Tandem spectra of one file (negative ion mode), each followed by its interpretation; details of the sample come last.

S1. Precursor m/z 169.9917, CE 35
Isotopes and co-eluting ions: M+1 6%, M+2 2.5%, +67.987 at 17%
strong (>30%): 56.980 [C2HS-] 57.975 [CNS-] 126.002 [C5H4NOS- (loss of CO2)]
medium (5-30%): 83.991 [C3H2NS- (loss of C3H2O3)]
weak (<5%): 55.039 143.964
Result: Likely formula C6H5NO3S ([M-H]-, ion C6H4NO3S-). (p = 0.99). RT 6.3 min.
Candidates for C6H5NO3S [M-H]-, with the chance of each: 2-acetyl-1,3-thiazole-4-carboxylic acid, CC(=O)c1nc(C(=O)O)cs1 (23%); 5-acetyl-1,3-thiazole-2-carboxylic acid, CC(=O)c1cnc(C(=O)O)s1 (4%); 2-acetyl-1,3-thiazole-5-carboxylic acid, CC(=O)c1ncc(C(=O)O)s1 (3%); other (70%)

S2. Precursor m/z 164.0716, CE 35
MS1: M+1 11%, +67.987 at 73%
strong (>30%): 72.009 [C2H2NO2- (loss of C7H8)] 96.960 147.045 [C9H7O2- (loss of NH3)] 164.071 [C9H10NO2- (precursor)]
medium (5-30%): 78.959 91.055 96.969 131.147 136.932
Result: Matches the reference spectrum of Phenylalanine. Formula C9H11NO2, ion [M-H]-, structure NC(Cc1ccccc1)C(=O)O. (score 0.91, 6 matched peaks). RT 4.4 min.

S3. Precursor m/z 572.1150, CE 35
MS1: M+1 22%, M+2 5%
strong (>30%): 134.047 [C5H4N5-]
medium (5-30%): 78.959 [O3P-] 96.969 [H2O4P-] 111.020 [C4H3N2O2-] 211.001 [C5H8O7P-] 328.046 572.114 [C19H23N7O12P- (precursor)]
weak (<5%): 192.991 323.029 437.059
Result: Likely formula C19H24N7O12P ([M-H]-, ion C19H23N7O12P-). (p = 0.99). RT 4.8 min.
Candidates for C19H24N7O12P [M-H]-, with the chance of each: Nc1ncnc2c1ncn2C1OC(CO)C(OP(=O)(O)OCC2OC(n3ccc(=O)[nH]c3=O)C(O)C2O)C1O (48%); Uridylyladenosine, Nc1ncnc2c1ncn2C1OC(COP(=O)(O)OC2C(CO)OC(n3ccc(=O)[nH]c3=O)C2O)C(O)C1O (15%); Nc1ncnc2c1ncn2C1OC(CO)C(O)C1OP(=O)(O)OCC1OC(n2ccc(=O)[nH]c2=O)C(O)C1O (7%); Nc1ncnc2c1ncn2C1OC(COP(=O)(O)OC2C(O)C(CO)OC2n2ccc(O)nc2=O)C(O)C1O (5%); other (25%)

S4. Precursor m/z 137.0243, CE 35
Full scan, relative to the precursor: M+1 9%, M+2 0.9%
strong (>30%): 93.034 [C6H5O- (loss of CO2)]
medium (5-30%): 137.024 [C7H5O3- (precursor)]
weak (<5%): 65.039
Result: Likely formula C7H6O3 ([M-H]-, ion C7H5O3-). (p = 0.91). RT 6.0 min.
Candidates for C7H6O3 [M-H]-, with the chance of each: Salicylic acid, O=C(O)c1ccccc1O (27%); 4-Hydroxybenzoic acid, O=C(O)c1ccc(O)cc1 (13%); 5-oxocyclohexa-1,3-diene-1-carboxylic acid, O=C1C=CC=C(C(=O)O)C1 (4%); other (56%)

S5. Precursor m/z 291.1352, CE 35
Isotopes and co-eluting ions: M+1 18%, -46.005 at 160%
strong (>30%): 142.066 [C10H8N-] 186.056 [C11H8NO2-]
Result: Best ion formula, uncertain: C15H19N2O4-. (p = 0.81). RT 5.5 min.

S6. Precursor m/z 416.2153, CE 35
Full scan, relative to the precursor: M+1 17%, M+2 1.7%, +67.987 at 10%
strong (>30%): 131.082 [C5H11N2O2-] 343.199 [C15H27N4O5- (loss of C2H3NO2)] 373.209 [C16H29N4O6- (loss of HNCO)] 416.214 [C17H30N5O7- (precursor)]
medium (5-30%): 58.030 [C2H4NO-] 61.089 73.949 152.071 [C8H10NO2-] 174.088 [C6H12N3O3-] 197.039 200.177 [C10H22N3O-] 244.166 [C11H22N3O3-] 257.198 [C12H25N4O2-] 299.210 325.187 [C15H25N4O4- (loss of C2H5NO3)] 341.866 386.204 [C16H28N5O6- (loss of CH2O)]
Result: Likely formula C17H31N5O7 ([M-H]-, ion C17H30N5O7-). Likely class: Polypeptides. (p = 0.99). RT 5.9 min.

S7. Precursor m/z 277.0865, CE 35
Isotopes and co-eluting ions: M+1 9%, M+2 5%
strong (>30%): 128.035 [C5H6NO3- (piece *C(=O)CCC(N)C(=O)O)] 148.043 [C5H10NO2S- (piece *NC(CCSC)C(=O)O)]
medium (5-30%): 51.894 64.059 95.070 167.083 [C8H11N2O2-] 212.829 222.143 241.066 [C10H13N2O3S- (loss of 2 H2O)] 259.075 [C10H15N2O4S- (loss of H2O)] 271.859
Result: gamma-Glutamylmethionine, C10H18N2O5S, [M-H]-, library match (level 2). SMILES CSCCC(NC(=O)CCC(N)C(=O)O)C(=O)O. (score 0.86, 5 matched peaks). RT 4.4 min.

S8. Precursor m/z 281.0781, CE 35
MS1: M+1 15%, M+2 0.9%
strong (>30%): 108.045 [C6H6NO-] 128.035 [C5H6NO3-] 152.035 [C7H6NO3-] 263.067 [C12H11N2O5- (loss of H2O)] 281.078 [C12H13N2O6- (precursor)]
medium (5-30%): 74.025 [C2H4NO2-] 82.030 [C4H4NO-] 107.037 [C6H5NO-•] 134.024 [C7H4NO2-] 162.056 [C9H8NO2-] 175.087 [C10H11N2O-] 176.072 [C10H10NO2-] 193.098 [C10H13N2O2- (loss of C2O4)] 216.922 219.078 [C11H11N2O3- (loss of CH2O3)] 220.061 [C11H10NO4- (loss of CH3NO2)] 237.088 [C11H13N2O4- (loss of CO2)]
weak (<5%): 86.025 [C3H4NO2-]
Result: Ion formula C12H13N2O6-; adduct and structure open. Likely class: Carboxylic acids and derivatives. (p = 1.00). RT 4.8 min.

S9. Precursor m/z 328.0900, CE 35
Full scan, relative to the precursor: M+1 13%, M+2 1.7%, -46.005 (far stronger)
strong (>30%): 150.042 [C5H4N5O-] 282.084 [C10H12N5O5- (loss of CH2O2)]
medium (5-30%): 133.015
weak (<5%): 107.036 108.020
Result: Ion formula C11H14N5O7-; adduct and structure open. Likely class: Purine nucleosides. (p = 1.00). RT 4.0 min.

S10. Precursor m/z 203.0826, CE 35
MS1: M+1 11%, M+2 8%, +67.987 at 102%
strong (>30%): 74.024 [C2H4NO2-] 116.050 [C8H6N- (loss of C3H5NO2)] 142.066 [C10H8N- (loss of CH3NO2)] 203.083 [C11H11N2O2- (precursor)]
medium (5-30%): 159.092 [C10H11N2- (loss of CO2)]
weak (<5%): 54.952 150.811
Result: Ion formula C11H11N2O2-; adduct and structure open. Likely class: Indoles and derivatives. (p = 1.00). RT 5.4 min.

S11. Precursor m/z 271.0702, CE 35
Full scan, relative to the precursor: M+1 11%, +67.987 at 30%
strong (>30%): 74.024 [C2H4NO2-] 116.050 [C8H6N-] 203.082 [C11H11N2O2- (loss of CHNaO2)] 225.064 [C11H10N2NaO2- (loss of CH2O2)]
medium (5-30%): 130.066 [C9H8N-] 142.066 [C10H8N-] 159.092 [C10H11N2-]
weak (<5%): 72.009
Result: Ion formula C12H12N2NaO4-; adduct and structure open. Likely class: Indoles and derivatives. Another ion of the same compound would help confirm this. (p = 0.95). RT 5.4 min.

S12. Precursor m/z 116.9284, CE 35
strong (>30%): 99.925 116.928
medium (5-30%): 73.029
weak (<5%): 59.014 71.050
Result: No annotation. RT 4.6 min.

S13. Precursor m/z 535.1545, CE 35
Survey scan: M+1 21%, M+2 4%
strong (>30%): 135.031 [C5H3N4O-] 267.073
Result: Ion formula C20H23N8O10-; adduct and structure open. Likely class: Purine nucleosides. (p = 0.99). RT 3.9 min.

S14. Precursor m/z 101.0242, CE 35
strong (>30%): 50.071 57.034 [C3H5O- (loss of CO2)] 73.029 [C3H5O2- (loss of CO)] 101.024 [C4H5O3- (precursor)]
Result: Ion formula C4H5O3-; adduct and structure open. May be an in-source fragment. (p = 0.92). RT 4.2 min.

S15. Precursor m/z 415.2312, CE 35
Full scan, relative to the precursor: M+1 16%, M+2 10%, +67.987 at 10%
strong (>30%): 131.082 [C5H11N2O2-] 173.104 [C6H13N4O2-] 257.198 [C12H25N4O2-] 385.220 [C16H29N6O5- (loss of CH2O)] 415.231 [C17H31N6O6- (precursor)]
medium (5-30%): 58.030 [C2H4NO-] 152.071 [C8H10NO2-] 156.077 [C6H10N3O2-] 200.177 [C10H22N3O-] 244.166 [C11H22N3O3-] 299.221 325.187 [C15H25N4O4- (loss of C2H6N2O2)] 343.199 373.209 [C16H29N4O6- (loss of CH2N2)] 397.220 [C17H29N6O5- (loss of H2O)]
weak (<5%): 83.005 185.986 199.209
Result: Likely formula C17H32N6O6 ([M-H]-, ion C17H31N6O6-). Likely class: Polypeptides. (p = 0.99). RT 5.2 min.

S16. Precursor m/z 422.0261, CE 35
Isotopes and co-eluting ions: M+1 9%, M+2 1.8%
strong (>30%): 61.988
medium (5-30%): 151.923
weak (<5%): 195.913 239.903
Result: Unknown. RT 4.5 min.

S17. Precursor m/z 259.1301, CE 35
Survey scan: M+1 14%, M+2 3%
strong (>30%): 128.035 [C5H6NO3-] 130.087 [C6H12NO2-]
medium (5-30%): 102.948 146.938 197.129 [C10H17N2O2- (loss of CH2O3)] 223.108 [C11H15N2O3- (loss of 2 H2O)] 241.119 [C11H17N2O4- (loss of H2O)]
weak (<5%): 58.958 61.988 78.959 82.030 [C4H4NO-] 84.045 96.969 179.119 191.946 259.129 [C11H19N2O5- (precursor)]
Result: Ion formula C11H19N2O5-; adduct and structure open. Likely class: Carboxylic acids and derivatives. (p = 1.00). RT 6.0 min.

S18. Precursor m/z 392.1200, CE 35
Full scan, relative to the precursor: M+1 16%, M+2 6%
strong (>30%): 87.008 [C3H3O3-]
medium (5-30%): 98.061 [C5H8NO-] 170.046 [C7H8NO4-]
weak (<5%): 59.014 100.040
Result: Likely formula C15H23NO11 ([M-H]-, ion C15H22NO11-). Likely class: Organooxygen compounds. (p = 0.92). RT 5.9 min.
Candidates for C15H23NO11 [M-H]-, with the chance of each: CC(=O)NC1C(O)CC(O)(C(=O)O)OC1C(O)C(COC(C)=O)OC(C)=O (18%); CC(=O)NC1C(O)CC(O)(C(=O)O)OC1C(OC(C)=O)C(O)COC(C)=O (12%); CC(=O)NC(C(O)CC(=O)C(=O)O)C(O)C(OC(C)=O)C(O)COC(C)=O (3%); other (67%)

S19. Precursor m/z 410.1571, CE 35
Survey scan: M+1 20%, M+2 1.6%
strong (>30%): 130.062 [C4H8N3O2-] 180.066 [C9H10NO3-] 250.120 [C12H16N3O3-] 336.120 [C15H18N3O6- (loss of C3H6O2)] 366.131 [C16H20N3O7- (loss of C2H4O)]
medium (5-30%): 58.030 [C2H4NO-] 73.040 [C2H5N2O-] 98.025 [C4H4NO2-] 112.051 [C4H6N3O-] 119.050 [C8H7O-] 138.986 144.078 [C5H10N3O2-] 154.062 [C6H8N3O2-] 155.046 [C6H7N2O3-] 172.073 [C6H10N3O3-] 193.098 [C10H13N2O2-] 380.146 [C17H22N3O7- (loss of CH2O)] 410.157 [C18H24N3O8- (precursor)]
Result: Ion formula C18H24N3O8-; adduct and structure open. Likely class: Polypeptides. (p = 1.00). RT 5.9 min.

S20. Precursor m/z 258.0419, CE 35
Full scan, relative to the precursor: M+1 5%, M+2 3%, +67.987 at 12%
strong (>30%): 61.988 148.043 [C5H10NO2S-] 190.054 [C7H12NO3S- (loss of CHNaO2)]
medium (5-30%): 50.911 64.001 80.964 80.967 84.045 [C4H6NO-] 91.911 112.040 [C5H6NO2-] 142.051 [C6H8NO3-] 146.939 151.923 154.846 160.025 [C5H6NO5- (loss of C3H7NaS)] 167.918 195.913
Result: Ion formula C8H13NNaO5S-; adduct and structure open. Likely class: Carboxylic acids and derivatives. Another ion of the same compound would help confirm this. (p = 0.97). RT 5.7 min.

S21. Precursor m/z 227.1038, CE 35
strong (>30%): 78.959 82.030 [C4H4NO-] 82.066 [C5H8N-] 114.056 [C5H8NO2-] 130.983 152.917 180.912 183.113 [C9H15N2O2- (loss of CO2)] 227.104 [C10H15N2O4- (precursor)]
medium (5-30%): 53.918 84.082 [C5H10N-] 93.909 135.045 [C8H7O2- (loss of C2H8N2O2)] 136.932 170.176 180.920 181.051 [C9H9O4- (loss of CH6N2)] 190.023
Result: Likely formula C10H16N2O4 ([M-H]-, ion C10H15N2O4-). (p = 0.96). RT 5.6 min.
Candidates for C10H16N2O4 [M-H]-, with the chance of each: Hydroxyprolyl-Proline, O=C(O)C1CCCN1C(=O)C1CC(O)CN1 (12%); other (88%)

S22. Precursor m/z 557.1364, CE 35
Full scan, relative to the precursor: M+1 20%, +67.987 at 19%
strong (>30%): 135.031 [C5H3N4O-] 267.073
medium (5-30%): 557.136 [C20H22N8NaO10- (precursor)]
Result: Ion formula C20H22N8NaO10-; adduct and structure open. Another ion of the same compound would help confirm this. (p = 0.97). RT 4.0 min.

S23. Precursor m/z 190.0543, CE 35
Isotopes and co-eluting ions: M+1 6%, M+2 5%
strong (>30%): 84.045 [C4H6NO-] 98.061 [C5H8NO- (loss of C2H4O2S)] 112.040 [C5H6NO2- (loss of C2H6OS)] 142.051 [C6H8NO3- (loss of CH4S)] 148.043 [C5H10NO2S- (loss of C2H2O)] 190.054 [C7H12NO3S- (precursor)]
medium (5-30%): 100.933 101.952 102.948
weak (<5%): 50.970 57.034 [C3H5O-] 57.962 58.959 100.040 [C4H6NO2- (loss of C3H6OS)] 100.958 122.030 123.020
Result: [M-H]-, C7H13NO3S, C(CCSC)(N=C(C)O)C(=O)O, N-acetyl-dl-methionine [level 2]. Compound class: Carboxylic acids and derivatives. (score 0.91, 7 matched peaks) May be an in-source fragment of S20. RT 5.6 min.

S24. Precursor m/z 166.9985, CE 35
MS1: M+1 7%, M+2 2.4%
strong (>30%): 95.014 [C5H3O2- (loss of C2O3)] 123.008
medium (5-30%): 68.998 [C3HO2- (loss of C4H2O3)] 78.959 98.956 138.929 166.998 [C7H3O5- (precursor)]
weak (<5%): 66.002 76.974
Result: Likely formula C7H4O5 ([M-H]-, ion C7H3O5-). (p = 0.97). RT 4.4 min.
Candidates for C7H4O5 [M-H]-, with the chance of each: 6-hydroxy-3,4-dioxocyclohexa-1,5-diene-1-carboxylic acid, O=C(O)C1=CC(=O)C(=O)C=C1O (37%); 6-formyl-4-oxopyran-2-carboxylic acid, O=Cc1cc(=O)cc(C(=O)O)o1 (10%); 2-oxo-3-(5-oxofuran-2-ylidene)propanoic acid, O=C1C=CC(=CC(=O)C(=O)O)O1 (7%); 3-(2,5-dioxofuran-3-yl)prop-2-enoic acid, O=C(O)C=CC1=CC(=O)OC1=O (4%); other (42%)

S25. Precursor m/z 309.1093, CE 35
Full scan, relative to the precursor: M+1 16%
strong (>30%): 87.009 128.035 [C5H6NO3-] 180.067 [C9H10NO3-]
medium (5-30%): 98.110 105.907 127.051 [C5H7N2O2-] 163.040 [C9H7O3-] 167.046 [C7H7N2O3-] 178.212 188.084 291.100
Result: C14H18N2O6, [M-H]-: Glutamyltyrosine or an isomer (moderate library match). NC(CCC(O)=NC(Cc1ccc(O)cc1)C(=O)O)C(=O)O. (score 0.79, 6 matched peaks). RT 4.8 min.

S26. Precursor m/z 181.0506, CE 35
strong (>30%): 92.993 112.985 119.050 [C8H7O- (loss of CH2O3)] 135.045 [C8H7O2- (loss of CH2O2)] 163.040 [C9H7O3- (loss of H2O)] 181.050 [C9H9O4- (precursor)]
medium (5-30%): 50.073 72.993 [C2HO3-] 74.000 84.990 107.050 [C7H7O- (loss of C2H2O3)] 121.029 [C7H5O2- (loss of C2H4O2)] 134.037 [C8H6O2-•] 136.983 149.024
weak (<5%): 92.055 125.829
Result: Neutral formula C9H10O4 ([M-H]-); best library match Hydroxyphenyllactic acid, SMILES O=C(O)C(O)Cc1ccc(O)cc1. The spectrum does not separate it from 4-Hydroxyphenyllactic acid (CC(O)(C(=O)O)c1ccc(O)cc1). Compound class: Phenylpropanoic acids. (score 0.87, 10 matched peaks) May be an in-source fragment of S21. RT 5.6 min.

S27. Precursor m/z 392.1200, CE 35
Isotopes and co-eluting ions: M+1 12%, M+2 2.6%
strong (>30%): 87.008 [C3H3O3-]
medium (5-30%): 98.061 [C5H8NO-] 170.046 [C7H8NO4-]
weak (<5%): 59.014 [C2H3O2-] 78.959 170.012 238.282
Result: Likely formula C15H23NO11 ([M-H]-, ion C15H22NO11-). Likely class: Organooxygen compounds. (p = 0.91). RT 4.5 min.
Candidates for C15H23NO11 [M-H]-, with the chance of each: CC(=O)NC1C(O)CC(O)(C(=O)O)OC1C(O)C(COC(C)=O)OC(C)=O (18%); CC(=O)NC1C(O)CC(O)(C(=O)O)OC1C(OC(C)=O)C(O)COC(C)=O (12%); CC(=O)NC(C(O)CC(=O)C(=O)O)C(O)C(OC(C)=O)C(O)COC(C)=O (3%); other (67%)

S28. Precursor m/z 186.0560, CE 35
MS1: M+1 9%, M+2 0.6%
strong (>30%): 142.066 [C10H8N- (loss of CO2)]
medium (5-30%): 116.050 [C8H6N- (loss of C3H2O2)] 117.928
weak (<5%): 119.884 141.886
Result: Likely formula C11H9NO2 ([M-H]-, ion C11H8NO2-). Likely class: Indoles and derivatives. (p = 0.99). RT 5.5 min.
Candidates for C11H9NO2 [M-H]-, with the chance of each: Indoleacrylic acid, O=C(O)C=Cc1c[nH]c2ccccc12 (36%); other (64%)

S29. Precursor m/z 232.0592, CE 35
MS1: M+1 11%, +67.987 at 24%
strong (>30%): 147.045 [C9H7O2- (piece *C(Cc1ccccc1)C(=O)O)] 164.071 [C9H10NO2- (loss of CHNaO2)]
medium (5-30%): 72.009 [C2H2NO2-] 96.960
weak (<5%): 96.969 129.936 142.943 164.927
Result: Phenylalanine, NC(Cc1ccccc1)C(=O)O; C9H11NO2, [M-H+HCOONa]-. No standard was run. Likely class: Carboxylic acids and derivatives. Another ion of the same compound would help confirm this. (p = 0.92). RT 4.4 min.

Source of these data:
Organism: Homo sapiens
MS platform: Thermo Fusion Tribrid Orbitrap
Clinical group: ulcerative colitis
Material: colon biopsy
Treatment: before FMT-AID
Sample metadata: sample source: Biopsy; chromatography: Reversed phase; ACQUITY UPLC CSH C18 (100 x 1 mm, 1.7 um); factor: Pre-FMT
Project: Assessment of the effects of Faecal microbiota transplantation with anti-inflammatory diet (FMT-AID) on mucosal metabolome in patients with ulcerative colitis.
